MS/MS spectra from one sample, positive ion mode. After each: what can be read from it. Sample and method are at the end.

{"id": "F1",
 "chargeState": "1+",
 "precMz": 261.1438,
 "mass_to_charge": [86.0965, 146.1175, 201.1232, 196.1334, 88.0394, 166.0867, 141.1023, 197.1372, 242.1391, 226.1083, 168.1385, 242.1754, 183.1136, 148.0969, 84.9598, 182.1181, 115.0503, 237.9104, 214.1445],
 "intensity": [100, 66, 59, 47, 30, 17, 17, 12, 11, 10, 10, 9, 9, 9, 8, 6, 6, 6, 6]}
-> C11H21N2O5+; most likely C11H20N2O5 as [M+H]+. No structure assigned. Class: Carboxylic acids and derivatives. Eluted at 1.7 min.
Fragment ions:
- 226.1083 C11H16NO4+ (H2O + NH3 lost)
- 201.1232 C9H17N2O3+ (C2H4O2 lost)
- 183.1136 C9H15N2O2+ (C2H6O3 lost)
- 182.1181 C10H16NO2+ (CH5NO3 lost)
- 168.1385 C10H18NO+ (CH3NO4 lost)
- 166.0867 C9H12NO2+ (C2H9NO3 lost)
- 148.0969 C6H14NO3+
- 146.1175 C7H16NO2+
- 141.1023 C7H13N2O+
- 115.0503 C4H7N2O2+
- 88.0394 C3H6NO2+
- 86.0965 C5H12N+
Structure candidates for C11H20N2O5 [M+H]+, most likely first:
- CCC(C)C(NC(=O)C(N)CC(=O)O)C(=O)OC (0.07)
- COC(=O)C(CC(C)C)NC(=O)C(N)CC(=O)O (0.04)
- other (0.89)

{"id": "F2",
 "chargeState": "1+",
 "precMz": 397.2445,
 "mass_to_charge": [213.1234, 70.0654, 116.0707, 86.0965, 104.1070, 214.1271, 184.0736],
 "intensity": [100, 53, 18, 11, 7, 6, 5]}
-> C19H33N4O5+; most likely C19H32N4O5 as [M+H]+. No structure assigned. Class: Polypeptides. Eluted at 1.7 min.
Fragment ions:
- 213.1234 C10H17N2O3+
- 116.0707 C5H10NO2+
- 104.1070 C5H14NO+
- 86.0965 C5H12N+
- 70.0654 C4H8N+
Structure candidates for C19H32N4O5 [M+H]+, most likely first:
- CC(C)CC(NC(=O)C(C)N)C(=O)N1CCCC1C(=O)N1CCCC1C(=O)O (in silico) (0.09)
- CCC(C)C(NC(=O)C(C)N)C(=O)N1CCCC1C(=O)N1CCCC1C(=O)O (in silico) (0.07)
- CC(C)CC(N)C(=O)NC(C)C(=O)N1CCCC1C(=O)N1CCCC1C(=O)O (in silico) (0.03)
- other (0.81)

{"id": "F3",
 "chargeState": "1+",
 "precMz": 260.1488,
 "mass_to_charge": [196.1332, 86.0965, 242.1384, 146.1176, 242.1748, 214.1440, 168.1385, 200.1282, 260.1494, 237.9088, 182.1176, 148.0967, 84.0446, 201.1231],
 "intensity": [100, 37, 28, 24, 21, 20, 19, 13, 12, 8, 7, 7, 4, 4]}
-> C12H22NO5+; most likely C12H21NO5 as [M+H]+. No structure assigned. Class: Carboxylic acids and derivatives. Eluted at 1.7 min.
Fragment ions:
- 260.1494 precursor
- 242.1384 C12H20NO4+ (H2O lost)
- 214.1440 C11H20NO3+ (CH2O2 lost)
- 200.1282 C10H18NO3+ (C2H4O2 lost)
- 196.1332 C11H18NO2+ (CH2O2 + H2O lost)
- 182.1176 C10H16NO2+ (C2H6O3 lost)
- 168.1385 C10H18NO+ (C2H4O4 lost)
- 148.0967 C6H14NO3+
- 146.1176 C7H16NO2+
- 86.0965 C5H12N+
- 84.0446 C4H6NO+

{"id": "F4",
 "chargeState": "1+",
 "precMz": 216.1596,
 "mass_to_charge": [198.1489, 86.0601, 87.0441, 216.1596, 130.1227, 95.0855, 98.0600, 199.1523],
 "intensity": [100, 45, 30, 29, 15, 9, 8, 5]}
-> Ion formula C11H22NO3+; adduct and structure open. Class: Carboxylic acids and derivatives. Eluted at 1.7 min.
Fragment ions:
- 216.1596 precursor
- 198.1489 C11H20NO2+ (H2O lost)
- 130.1227 C7H16NO+ (C4H6O2 lost)
- 98.0600 C5H8NO+
- 95.0855 C7H11+
- 87.0441 C4H7O2+
- 86.0601 C4H8NO+

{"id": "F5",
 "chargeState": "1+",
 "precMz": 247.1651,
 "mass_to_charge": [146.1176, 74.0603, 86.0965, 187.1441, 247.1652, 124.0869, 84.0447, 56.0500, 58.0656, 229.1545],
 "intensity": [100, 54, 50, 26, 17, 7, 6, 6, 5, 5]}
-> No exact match. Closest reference: Thr-Ile, CCC(C)C(NC(=O)C(N)C(C)O)C(=O)O ([M+H]+ 233.1496), shifted by +14.0157 (+CH2). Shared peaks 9, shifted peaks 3. Ion C11H23N2O4+, neutral C11H22N2O4. Probably one more CH2 (methylated form or homolog); the site is not known. The formula is firmer than the structure. Eluted at 1.7 min.
Fragment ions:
- 247.1652 precursor
- 229.1545 C11H21N2O3+ (H2O lost)
- 187.1441 C9H19N2O2+ (C2H4O2 lost)
- 146.1176 C7H16NO2+
- 86.0965 C5H12N+
- 84.0447 C4H6NO+
- 74.0603 C3H8NO+
- 58.0656 C3H8N+
- 56.0500 C3H6N+

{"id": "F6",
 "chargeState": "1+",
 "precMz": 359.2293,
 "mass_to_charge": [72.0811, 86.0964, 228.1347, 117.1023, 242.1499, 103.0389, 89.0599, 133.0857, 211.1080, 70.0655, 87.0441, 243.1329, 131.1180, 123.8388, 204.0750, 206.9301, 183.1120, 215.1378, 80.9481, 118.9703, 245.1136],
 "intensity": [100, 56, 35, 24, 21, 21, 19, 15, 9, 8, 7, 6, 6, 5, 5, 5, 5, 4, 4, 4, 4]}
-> C16H31N4O5+; most likely C16H30N4O5 as [M+H]+. No structure assigned. Eluted at 1.7 min.
Fragment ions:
- 245.1136 C10H17N2O5+
- 243.1329 C11H19N2O4+
- 242.1499 C11H20N3O3+
- 228.1347 C10H18N3O3+
- 215.1378 C10H19N2O3+
- 211.1080 C10H15N2O3+
- 183.1120 C9H15N2O2+
- 133.0857 C6H13O3+
- 131.1180 C6H15N2O+
- 117.1023 C5H13N2O+
- 103.0389 C4H7O3+
- 89.0599 C4H9O2+
- 87.0441 C4H7O2+
- 86.0964 C5H12N+
- 72.0811 C4H10N+
- 70.0655 C4H8N+
Structure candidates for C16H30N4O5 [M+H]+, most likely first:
- Val-Gln-Ile, CCC(C)C(NC(=O)C(CCC(N)=O)NC(=O)C(N)C(C)C)C(=O)O (0.15)
- Val-Gln-Leu, CC(C)CC(NC(=O)C(CCC(N)=O)NC(=O)C(N)C(C)C)C(=O)O (0.13)
- other (0.72)

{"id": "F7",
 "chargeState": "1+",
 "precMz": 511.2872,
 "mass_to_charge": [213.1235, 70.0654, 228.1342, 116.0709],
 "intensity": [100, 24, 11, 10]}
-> C23H39N6O7+; most likely C23H38N6O7 as [M+H]+. No structure assigned. Class: Polypeptides. Eluted at 1.8 min.
Fragment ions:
- 228.1342 C10H18N3O3+
- 213.1235 C10H17N2O3+
- 116.0709 C5H10NO2+
- 70.0654 C4H8N+

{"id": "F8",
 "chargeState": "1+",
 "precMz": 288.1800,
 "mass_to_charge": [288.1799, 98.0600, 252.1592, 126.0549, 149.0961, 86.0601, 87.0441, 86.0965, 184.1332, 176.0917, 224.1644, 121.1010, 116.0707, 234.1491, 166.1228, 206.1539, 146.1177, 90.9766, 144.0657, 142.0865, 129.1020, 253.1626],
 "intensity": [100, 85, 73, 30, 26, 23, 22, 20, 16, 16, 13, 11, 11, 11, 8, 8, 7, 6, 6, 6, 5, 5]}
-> C14H26NO5+; most likely C14H25NO5 as [M+H]+. No structure assigned. Eluted at 1.8 min.
Fragment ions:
- 288.1799 precursor
- 252.1592 C14H22NO3+ (2 H2O lost)
- 234.1491 C14H20NO2+ (3 H2O lost)
- 224.1644 C13H22NO2+ (CH2O2 + H2O lost)
- 206.1539 C13H20NO+ (CH6O4 lost)
- 184.1332 C10H18NO2+
- 176.0917 C7H14NO4+
- 166.1228 C10H16NO+
- 149.0961 C10H13O+
- 146.1177 C7H16NO2+
- 144.0657 C6H10NO3+
- 142.0865 C7H12NO2+
- 126.0549 C6H8NO2+
- 121.1010 C9H13+
- 116.0707 C5H10NO2+
- 98.0600 C5H8NO+
- 87.0441 C4H7O2+
- 86.0965 C5H12N+
- 86.0601 C4H8NO+

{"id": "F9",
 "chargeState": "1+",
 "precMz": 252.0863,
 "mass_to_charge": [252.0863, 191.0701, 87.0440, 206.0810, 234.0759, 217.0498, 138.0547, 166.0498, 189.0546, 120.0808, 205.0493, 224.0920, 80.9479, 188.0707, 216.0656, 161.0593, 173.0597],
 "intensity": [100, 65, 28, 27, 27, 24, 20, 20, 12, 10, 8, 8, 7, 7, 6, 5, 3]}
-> C12H14NO5+; most likely C12H13NO5 as [M+H]+. No structure assigned. Eluted at 1.8 min.
Fragment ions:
- 252.0863 precursor
- 234.0759 C12H12NO4+ (H2O lost)
- 224.0920 C11H14NO4+ (CO lost)
- 217.0498 C12H9O4+ (H2O + NH3 lost)
- 216.0656 C12H10NO3+ (2 H2O lost)
- 206.0810 C11H12NO3+ (CH2O2 lost)
- 205.0493 C11H9O4+ (CH5NO lost)
- 191.0701 C11H11O3+ (CH3NO2 lost)
- 189.0546 C11H9O3+ (CH5NO2 lost)
- 188.0707 C11H10NO2+ (CH2O2 + H2O lost)
- 173.0597 C11H9O2+ (CH5NO3 lost)
- 166.0498 C8H8NO3+ (C4H6O2 lost)
- 161.0593 C10H9O2+ (C2H5NO3 lost)
- 138.0547 C7H8NO2+
- 120.0808 C8H10N+
- 87.0440 C4H7O2+

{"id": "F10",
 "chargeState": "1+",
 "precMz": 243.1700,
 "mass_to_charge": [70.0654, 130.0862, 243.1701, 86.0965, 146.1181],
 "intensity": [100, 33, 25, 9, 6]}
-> C12H23N2O3+; most likely C12H22N2O3 as [M+H]+. No structure assigned. Class: Carboxylic acids and derivatives. Eluted at 1.8 min.
Fragment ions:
- 243.1701 precursor
- 146.1181 C7H16NO2+ (C5H7NO lost)
- 130.0862 C6H12NO2+
- 86.0965 C5H12N+
- 70.0654 C4H8N+

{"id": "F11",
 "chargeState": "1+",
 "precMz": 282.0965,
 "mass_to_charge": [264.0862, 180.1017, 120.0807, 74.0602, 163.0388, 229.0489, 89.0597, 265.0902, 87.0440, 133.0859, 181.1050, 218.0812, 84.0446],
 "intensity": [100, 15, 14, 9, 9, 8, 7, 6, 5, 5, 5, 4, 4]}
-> Best ion formula, uncertain: C13H16NO6+. Eluted at 1.9 min.
Fragment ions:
- 264.0862 C13H14NO5+ (H2O lost)
- 229.0489 C13H9O4+ (2 H2O + NH3 lost)
- 218.0812 C12H12NO3+ (CH2O2 + H2O lost)
- 180.1017 C10H14NO2+
- 163.0388 C9H7O3+
- 120.0807 C8H10N+
- 89.0597 C4H9O2+
- 87.0440 C4H7O2+
- 84.0446 C4H6NO+
- 74.0602 C3H8NO+

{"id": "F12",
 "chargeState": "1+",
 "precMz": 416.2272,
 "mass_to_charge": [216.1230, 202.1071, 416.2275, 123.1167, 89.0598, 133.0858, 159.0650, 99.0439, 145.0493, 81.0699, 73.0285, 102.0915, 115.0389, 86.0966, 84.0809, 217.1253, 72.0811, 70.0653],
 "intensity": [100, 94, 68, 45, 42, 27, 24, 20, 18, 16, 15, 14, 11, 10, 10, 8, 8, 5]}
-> C20H34NO8+; most likely C20H33NO8 as [M+H]+. No structure assigned. Eluted at 1.9 min.
Fragment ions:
- 416.2275 precursor
- 216.1230 C10H18NO4+
- 202.1071 C9H16NO4+
- 159.0650 C7H11O4+
- 145.0493 C6H9O4+
- 133.0858 C6H13O3+
- 123.1167 C9H15+
- 115.0389 C5H7O3+
- 102.0915 C5H12NO+
- 99.0439 C5H7O2+
- 89.0598 C4H9O2+
- 86.0966 C5H12N+
- 84.0809 C5H10N+
- 81.0699 C6H9+
- 73.0285 C3H5O2+
- 72.0811 C4H10N+
- 70.0653 C4H8N+

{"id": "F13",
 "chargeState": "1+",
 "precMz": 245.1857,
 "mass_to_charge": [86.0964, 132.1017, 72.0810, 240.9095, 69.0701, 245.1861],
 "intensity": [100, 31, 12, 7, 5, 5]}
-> Level 2: H-Leu-Ile-OH | C12H24N2O3 | [M+H]+ | CCC(C)C(NC(=O)C(N)CC(C)C)C(=O)O Isomers are not excluded. Belongs to Organic acids and derivatives > Carboxylic acids and derivatives. Eluted at 1.9 min.
Fragment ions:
- 245.1861 precursor
- 132.1017 C6H14NO2+
- 86.0964 C5H12N+
- 72.0810 C4H10N+
- 69.0701 C5H9+

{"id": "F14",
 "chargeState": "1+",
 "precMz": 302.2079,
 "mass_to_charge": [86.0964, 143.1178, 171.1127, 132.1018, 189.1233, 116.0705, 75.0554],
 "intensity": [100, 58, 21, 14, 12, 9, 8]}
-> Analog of Leucylvaline (CC(C)CC(N)C(=O)NC(C(=O)O)C(C)C); mass difference +71.0371, +C3H5NO. 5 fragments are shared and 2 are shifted. That gives C14H27N3O4 ([M+H]+). The formula is firmer than the structure. Eluted at 1.9 min.
Fragment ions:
- 189.1233 C8H17N2O3+
- 143.1178 C7H15N2O+
- 132.1018 C6H14NO2+
- 116.0705 C5H10NO2+
- 86.0964 C5H12N+

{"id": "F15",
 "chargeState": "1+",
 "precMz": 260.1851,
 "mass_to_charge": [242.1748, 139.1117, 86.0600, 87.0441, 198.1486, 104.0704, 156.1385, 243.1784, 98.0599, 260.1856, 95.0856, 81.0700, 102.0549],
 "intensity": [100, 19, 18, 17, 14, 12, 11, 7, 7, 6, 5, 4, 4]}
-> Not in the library, but it fragments like a known compound (CCCCCC(O)C=CCNCCCC(=O)O) offset by +15.9949 = +O. 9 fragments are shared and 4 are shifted. Likely C13H25NO4, observed as [M+H]+. Most simply an extra oxygen (hydroxylated or oxidized form), position undetermined. Treat the relationship as a lead only. Eluted at 2.0 min.
Fragment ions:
- 260.1856 precursor
- 242.1748 C13H24NO3+ (H2O lost)
- 156.1385 C9H18NO+
- 139.1117 C9H15O+
- 104.0704 C4H10NO2+
- 102.0549 C4H8NO2+
- 98.0599 C5H8NO+
- 87.0441 C4H7O2+
- 86.0600 C4H8NO+
- 81.0700 C6H9+

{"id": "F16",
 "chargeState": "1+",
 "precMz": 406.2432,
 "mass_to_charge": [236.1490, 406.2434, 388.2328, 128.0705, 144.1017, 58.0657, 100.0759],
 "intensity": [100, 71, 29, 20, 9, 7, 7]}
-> C19H36NO8+; most likely C19H35NO8 as [M+H]+. No structure assigned. Class: Fatty Acyls. Eluted at 2.0 min.
Fragment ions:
- 406.2434 precursor
- 388.2328 C19H34NO7+ (H2O lost)
- 236.1490 C10H22NO5+
- 144.1017 C7H14NO2+
- 128.0705 C6H10NO2+
- 100.0759 C5H10NO+
- 58.0657 C3H8N+

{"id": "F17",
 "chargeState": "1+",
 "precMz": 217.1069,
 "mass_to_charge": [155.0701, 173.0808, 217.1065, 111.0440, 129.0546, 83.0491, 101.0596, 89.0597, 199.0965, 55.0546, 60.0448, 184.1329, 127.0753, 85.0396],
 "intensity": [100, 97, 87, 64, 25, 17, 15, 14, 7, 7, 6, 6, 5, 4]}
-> Ion formula C10H17O5+; adduct and structure open. Eluted at 2.1 min.
Fragment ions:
- 217.1065 precursor
- 199.0965 C10H15O4+ (H2O lost)
- 173.0808 C8H13O4+ (C2H4O lost)
- 155.0701 C8H11O3+ (C2H6O2 lost)
- 129.0546 C6H9O3+ (C4H8O2 lost)
- 127.0753 C7H11O2+ (C3H6O3 lost)
- 111.0440 C6H7O2+
- 101.0596 C5H9O2+
- 89.0597 C4H9O2+
- 83.0491 C5H7O+
- 55.0546 C4H7+

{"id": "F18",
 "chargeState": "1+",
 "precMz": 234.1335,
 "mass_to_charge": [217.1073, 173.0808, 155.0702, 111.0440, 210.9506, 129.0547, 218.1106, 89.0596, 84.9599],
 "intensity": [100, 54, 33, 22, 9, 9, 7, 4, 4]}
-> Ion formula C10H20NO5+; adduct and structure open. Eluted at 2.1 min.
Fragment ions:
- 217.1073 C10H17O5+ (NH3 lost)
- 173.0808 C8H13O4+ (C2H7NO lost)
- 155.0702 C8H11O3+ (C2H9NO2 lost)
- 129.0547 C6H9O3+
- 111.0440 C6H7O2+
- 89.0596 C4H9O2+

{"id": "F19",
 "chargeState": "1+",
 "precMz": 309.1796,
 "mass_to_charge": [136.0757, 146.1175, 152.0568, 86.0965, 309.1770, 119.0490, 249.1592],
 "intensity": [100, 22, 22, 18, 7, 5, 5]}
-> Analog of H-Tyr-Leu-OH (CC(C)CC(NC(=O)C(N)Cc1ccc(O)cc1)C(=O)O); mass difference +14.0157, +CH2. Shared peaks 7, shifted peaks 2. Formula C16H24N2O4, [M+H]+. Suggests one more CH2 (methylated form or homolog). The scaffold is a hypothesis. Eluted at 2.1 min.
Fragment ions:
- 249.1592 C14H21N2O2+ (C2H4O2 lost)
- 146.1175 C7H16NO2+
- 136.0757 C8H10NO+
- 119.0490 C8H7O+
- 86.0965 C5H12N+

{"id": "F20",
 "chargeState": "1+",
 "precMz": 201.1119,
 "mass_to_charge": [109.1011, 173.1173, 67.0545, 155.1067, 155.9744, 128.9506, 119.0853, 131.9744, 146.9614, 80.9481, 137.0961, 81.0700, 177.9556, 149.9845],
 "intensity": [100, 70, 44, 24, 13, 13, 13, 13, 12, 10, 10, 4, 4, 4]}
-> Ion formula C10H17O4+; adduct and structure open. Possibly formed in the source. Eluted at 2.1 min.
Fragment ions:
- 173.1173 C9H17O3+ (CO lost)
- 155.1067 C9H15O2+ (CH2O2 lost)
- 137.0961 C9H13O+ (CH2O2 + H2O lost)
- 119.0853 C9H11+ (CH6O4 lost)
- 109.1011 C8H13+ (C2H4O4 lost)
- 81.0700 C6H9+
- 67.0545 C5H7+

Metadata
Source given for the study: environmental samples
MS platform: Q Exactive
Study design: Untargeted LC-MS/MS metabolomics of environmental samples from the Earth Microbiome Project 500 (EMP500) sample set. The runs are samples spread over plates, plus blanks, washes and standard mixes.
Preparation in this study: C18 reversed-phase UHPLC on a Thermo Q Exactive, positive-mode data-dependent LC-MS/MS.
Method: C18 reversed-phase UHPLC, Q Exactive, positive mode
Dataset: EMP 500 Metabolomics
